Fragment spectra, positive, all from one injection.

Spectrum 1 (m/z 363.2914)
99.044  100 = C5H7O2+;
119.086  93 = C9H11+;
149.133  79 = C11H17+;
95.086  77 = C7H11+;
133.101  68 = C10H13+;
109.101  67 = C8H13+;
93.070  64 = C7H9+;
107.086  64 = C8H11+;
135.117  56 = C10H15+;
147.117  51 = C11H15+;
81.070  50 = C6H9+;
121.101  50 = C9H13+;
141.091  47 = C8H13O2+;
345.281  45;
201.164  41 = C15H21+;
159.117  36 = C12H15+;
161.133  35 = C12H17+;
109.065  35 = C7H9O+;
217.195  33 = C16H25+;
153.091  32 = C9H13O2+;
145.101  32 = C11H13+;
151.112  30 = C10H15O+
Interpretation: Tentative composition C23H39O3+. Confidence 0.77. Retention 269 s.

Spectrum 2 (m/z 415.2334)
125.096  100 = C8H13O+;
97.101  99 = C7H13+;
189.112  54 = C9H17O4+;
415.234  41 = C21H35O8+ (precursor);
83.086  30 = C6H11+;
227.128  28 = C12H19O4+;
107.086  26 = C8H11+;
171.102  11 = C9H15O3+;
79.054  11 = C6H7+;
81.070  9 = C6H9+;
135.080  9 = C9H11O+;
397.223  8 = C21H33O7+ (H2O lost);
153.091  7 = C9H13O2+;
93.070  6 = C7H9+;
111.081  5 = C7H11O+;
143.107  4 = C8H15O2+
Interpretation: The ion is C21H35O8+. Confidence 0.94. Retention 258 s.

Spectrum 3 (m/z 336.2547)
336.254  100 = C20H34NO3+ (precursor);
262.217  43 = C17H28NO+ (C3H6O2 lost);
290.212  31 = C18H28NO2+ (C2H6O lost);
134.096  13 = C9H12N+;
135.104  9 = C9H13N+•;
308.222  8 = C18H30NO3+ (C2H4 lost);
91.054  6 = C7H7+;
142.159  6 = C9H20N+;
170.154  3 = C10H20NO+;
172.112  3 = C12H14N+;
228.232  2 = C14H30NO+;
318.211  2;
93.070  2 = C7H9+;
152.115  2
Interpretation: Tentative composition C20H34NO3+. Confidence 0.79. Retention 274 s.

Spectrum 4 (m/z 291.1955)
291.195  100 = C18H27O3+ (precursor);
273.185  51 = C18H25O2+ (H2O lost);
119.086  39 = C9H11+;
81.070  31 = C6H9+;
145.101  30 = C11H13+;
135.081  25 = C9H11O+;
93.070  23 = C7H9+;
147.081  23 = C10H11O+;
107.086  22 = C8H11+;
163.112  22 = C11H15O+;
105.070  22 = C8H9+;
95.086  22 = C7H11+;
131.086  21 = C10H11+;
79.054  20 = C6H7+;
117.070  19 = C9H9+;
109.065  18 = C7H9O+;
121.101  18 = C9H13+;
123.080  18 = C8H11O+;
161.096  18 = C11H13O+;
121.065  18 = C8H9O+;
157.101  17 = C12H13+;
149.097  16 = C10H13O+
Interpretation: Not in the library, but it fragments like 8-[3-oxo-2-[(E)-pent-2-enyl]cyclopenten-1-yl]octanoic acid (CCC=CCC1=C(CCCCCCCC(=O)O)CCC1=O) offset by -2.0157 = -H2. (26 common, 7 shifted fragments) Formula C18H26O3, [M+H]+. Reads as two fewer hydrogens (one more ring or double bond). Treat the relationship as a lead only. Retention 275 s.

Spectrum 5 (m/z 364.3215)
364.321  100 = C23H42NO2+ (precursor);
119.086  78 = C9H11+;
91.054  25 = C7H7+;
136.112  14 = C9H14N+;
95.086  13 = C7H11+;
81.070  10 = C6H9+;
109.101  9 = C8H13+;
211.206  6 = C14H27O+;
228.232  6 = C14H30NO+;
123.117  5 = C9H15+;
117.070  4 = C9H9+
Interpretation: Tentative composition C23H42NO2+. Confidence 0.65. Retention 260 s.

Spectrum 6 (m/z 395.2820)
125.096  100 = C8H13O+;
127.112  69 = C8H15O+;
107.086  46 = C8H11+;
155.107  38 = C9H15O2+;
377.270  38 = C23H37O4+ (H2O lost);
189.128  37 = C13H17O+;
165.128  34 = C11H17O+;
133.101  30 = C10H13+;
151.112  29 = C10H15O+;
149.096  28 = C10H13O+;
123.081  28 = C8H11O+;
193.159  27 = C13H21O+;
109.101  27 = C8H13+;
359.259  26 = C23H35O3+ (2 H2O lost);
209.154  26 = C13H21O2+;
173.133  25 = C13H17+;
85.065  25 = C5H9O+;
99.081  24 = C6H11O+;
147.117  24 = C11H15+;
163.112  24 = C11H15O+;
121.101  24 = C9H13+;
93.070  23 = C7H9+
Interpretation: The ion is C23H39O5+. Confidence 0.98. Retention 270 s.

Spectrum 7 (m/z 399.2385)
109.101  100 = C8H13+;
125.096  73 = C8H13O+;
97.101  69 = C7H13+;
399.238  57 = C21H35O7+ (precursor);
189.112  40 = C9H17O4+;
83.086  26 = C6H11+;
227.128  24 = C12H19O4+;
107.086  22 = C8H11+;
81.070  17 = C6H9+;
173.117  11 = C9H17O3+;
95.086  11 = C7H11+;
119.086  10 = C9H11+;
135.081  10 = C9H11O+;
79.055  9 = C6H7+;
93.070  9 = C7H9+;
111.080  9 = C7H11O+;
171.102  8 = C9H15O3+;
91.054  8 = C7H7+;
155.106  7 = C9H15O2+;
137.096  6 = C9H13O+;
85.065  5 = C5H9O+;
153.091  5 = C9H13O2+
Interpretation: The ion is C21H35O7+. Confidence 0.94. Retention 279 s.

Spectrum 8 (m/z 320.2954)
320.295  100 = C21H38NO+ (precursor);
91.054  47 = C7H7+;
183.174  16 = C12H23O+;
228.233  11 = C14H30NO+ (C7H8 lost);
212.237  11 = C14H30N+;
136.112  6 = C9H14N+;
97.101  3 = C7H13+;
127.112  3 = C8H15O+;
83.086  3 = C6H11+;
95.086  2 = C7H11+;
109.101  2 = C8H13+
Interpretation: Ion C21H38NO+, likely [M]+ of C21H38NO; structure open. Likely class: Benzene and substituted derivatives. Confidence 0.71. Retention 277 s.

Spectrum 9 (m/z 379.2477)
379.248  100 = C22H35O5+ (precursor);
125.096  41 = C8H13O+;
209.117  31 = C12H17O3+;
107.086  31 = C8H11+;
361.237  30 = C22H33O4+ (H2O lost);
127.112  29 = C8H15O+;
119.086  29 = C9H11+;
95.086  26 = C7H11+;
111.081  26 = C7H11O+;
109.065  25 = C7H9O+;
149.096  23 = C10H13O+;
153.091  23 = C9H13O2+;
93.070  22 = C7H9+;
81.070  22 = C6H9+;
151.112  22 = C10H15O+;
109.101  22 = C8H13+;
163.112  21 = C11H15O+;
121.101  21 = C9H13+;
145.101  20 = C11H13+;
133.101  20 = C10H13+;
135.081  19 = C9H11O+;
123.080  19 = C8H11O+
Interpretation: Tentative composition C22H35O5+. Confidence 0.85. Retention 262 s.

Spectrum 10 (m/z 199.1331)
97.101  100 = C7H13+;
125.096  71 = C8H13O+ (C3H6O2 lost);
107.086  56 = C8H11+ (C3H8O3 lost);
83.086  42 = C6H11+;
79.054  32 = C6H7+;
158.154  31;
135.081  28 = C9H11O+ (C2H8O2 lost);
93.070  25 = C7H9+;
157.101  22;
81.070  17 = C6H9+;
153.091  11 = C9H13O2+ (C2H6O lost);
143.086  11;
199.133  9 = C11H19O3+ (precursor);
111.081  8 = C7H11O+ (C4H8O2 lost);
171.117  8;
117.070  7 = C9H9+ (C2H10O3 lost);
109.102  6 = C8H13+ (C3H6O3 lost);
91.054  6 = C7H7+;
95.049  5 = C6H7O+;
83.049  4 = C5H7O+
Interpretation: The ion is C11H19O3+. Confidence 1.00. Retention 259 s.
Possible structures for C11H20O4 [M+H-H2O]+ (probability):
  azelaic acid monoethyl ester, CCOC(=O)CCCCCCCC(=O)O, p=0.30
  other, p=0.70

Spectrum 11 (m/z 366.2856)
157.123  100 = C9H17O2+;
115.076  48 = C6H11O2+;
99.081  46 = C6H11O+;
349.258  28 = C18H37O6+ (NH3 lost);
117.091  23 = C6H13O2+;
81.070  23 = C6H9+;
97.065  15 = C6H9O+;
101.096  11 = C6H13O+;
175.133  9 = C9H19O3+;
330.215  7;
79.054  6 = C6H7+;
107.085  6 = C8H11+;
178.094  6;
215.164  6;
99.044  6 = C5H7O2+;
91.054  5 = C7H7+;
348.222  5;
109.065  5 = C7H9O+;
125.096  5 = C8H13O+;
119.086  4 = C9H11+;
133.102  4 = C10H13+;
93.070  4 = C7H9+
Interpretation: Ion C18H40NO6+, likely [M+NH4]+ of C18H36O6; structure open. Confidence 0.90. Retention 274 s.
Possible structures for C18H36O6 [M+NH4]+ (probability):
  CC1COC(C)COC(C)COC(C)COC(C)COC(C)CO1, p=0.07
  1,5,9,13,17,21-hexaoxacyclotetracosane, C1COCCCOCCCOCCCOCCCOCCCOC1, p=0.04
  C=CCOCC(C)OCC(C)OCC(C)OCC(C)OCC(C)O, p=0.04
  other, p=0.85

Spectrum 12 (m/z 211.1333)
81.034  100 = C5H5O+;
193.123  69 = C12H17O2+ (H2O lost);
95.049  42 = C6H7O+;
83.086  41 = C6H11+;
83.049  37 = C5H7O+;
175.112  36 = C12H15O+ (2 H2O lost);
133.101  35 = C10H13+ (C2H6O3 lost);
105.070  33 = C8H9+;
119.086  33 = C9H11+ (C3H8O3 lost);
211.133  31 = C12H19O3+ (precursor);
81.070  31 = C6H9+;
157.101  30 = C12H13+ (3 H2O lost);
147.117  30 = C11H15+ (CH2O2 + H2O lost);
91.054  29 = C7H7+;
99.044  26 = C5H7O2+;
79.055  24 = C6H7+;
93.070  21 = C7H9+;
85.065  20 = C5H9O+;
111.081  18 = C7H11O+;
131.086  18 = C10H11+ (C2H8O3 lost);
129.070  16 = C10H9+ (C2H10O3 lost);
95.086  16 = C7H11+
Interpretation: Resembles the [M+H-H2O]+ spectrum of Brassylic acid (O=C(O)CCCCCCCCCCCC(=O)O, m/z 227.1642); the precursor differs by -CH4. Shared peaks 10, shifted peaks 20. That gives C12H19O3+. The link is tentative. Retention 264 s.

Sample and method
Species named by the depositors: Homo sapiens
Acquired on: Q Exactive
This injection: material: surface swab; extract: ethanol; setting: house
Study: Homechem LCMS data
MassIVE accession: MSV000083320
